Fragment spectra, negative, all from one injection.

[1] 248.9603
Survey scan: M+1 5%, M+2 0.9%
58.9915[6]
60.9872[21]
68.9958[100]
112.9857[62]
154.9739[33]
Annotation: Composition C4F6NaO4-; not identified further. This ion alone may not settle the call. (p = 0.96). Retention time: 7.4 min. Collision energy 60.
Peak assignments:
  m/z 68.9958 CF3- (loss of C3F3NaO4)
  m/z 112.9857 C2F3O2- (loss of C2F3NaO2)
  m/z 154.9739 C2F4NaO2- (loss of C2F2O2)

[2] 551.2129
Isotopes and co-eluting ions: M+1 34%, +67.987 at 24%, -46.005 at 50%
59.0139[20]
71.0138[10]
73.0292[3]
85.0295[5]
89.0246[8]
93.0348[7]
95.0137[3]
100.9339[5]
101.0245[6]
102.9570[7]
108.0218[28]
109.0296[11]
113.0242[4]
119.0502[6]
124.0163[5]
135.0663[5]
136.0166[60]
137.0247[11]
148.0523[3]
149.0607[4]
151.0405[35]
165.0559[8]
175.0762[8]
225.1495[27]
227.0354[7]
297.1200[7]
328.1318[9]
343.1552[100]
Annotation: Composition C27H35O12-; not identified further. (p = 0.97). Retention time: 7.4 min. Collision energy 60.
Peak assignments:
  m/z 59.0139 C2H3O2-
  m/z 71.0138 C3H3O2-
  m/z 85.0295 C4H5O2-
  m/z 89.0246 C3H5O3-
  m/z 93.0348 C6H5O-
  m/z 101.0245 C4H5O3-
  m/z 108.0218 C6H4O2-•
  m/z 109.0296 C6H5O2-
  m/z 119.0502 C8H7O-
  m/z 135.0663 C5H11O4-
  m/z 136.0166 C7H4O3-•
  m/z 137.0247 C7H5O3-
  m/z 149.0607 C9H9O2-
  m/z 151.0405 C8H7O3-
  m/z 165.0559 C9H9O3-
  m/z 175.0762 C11H11O2-
  m/z 225.1495 C13H21O3-
  m/z 227.0354 C13H7O4-
  m/z 297.1200 C11H21O9-
  m/z 343.1552 C20H23O5-

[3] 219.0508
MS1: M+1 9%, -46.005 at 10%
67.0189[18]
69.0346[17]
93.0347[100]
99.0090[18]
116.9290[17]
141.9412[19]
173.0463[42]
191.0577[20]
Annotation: Composition C8H11O7-; not identified further. (p = 1.00). Retention time: 7.4 min. Collision energy 60.
Peak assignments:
  m/z 67.0189 C4H3O- (loss of C4H8O6)
  m/z 69.0346 C4H5O- (loss of C4H6O6)
  m/z 93.0347 C6H5O- (loss of C2H6O6)
  m/z 99.0090 C4H3O3- (loss of C4H8O4)
  m/z 173.0463 C7H9O5- (loss of CH2O2)

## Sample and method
Organism: Quercus ilex
MS platform: Thermo Q Exactive Orbitrap
Preparation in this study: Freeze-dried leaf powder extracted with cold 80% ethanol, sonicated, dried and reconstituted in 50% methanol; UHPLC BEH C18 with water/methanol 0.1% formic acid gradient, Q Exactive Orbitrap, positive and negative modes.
Method: negative mode
Time: day 12
Material: leaf
Treatment: control (watered, not inoculated)
Run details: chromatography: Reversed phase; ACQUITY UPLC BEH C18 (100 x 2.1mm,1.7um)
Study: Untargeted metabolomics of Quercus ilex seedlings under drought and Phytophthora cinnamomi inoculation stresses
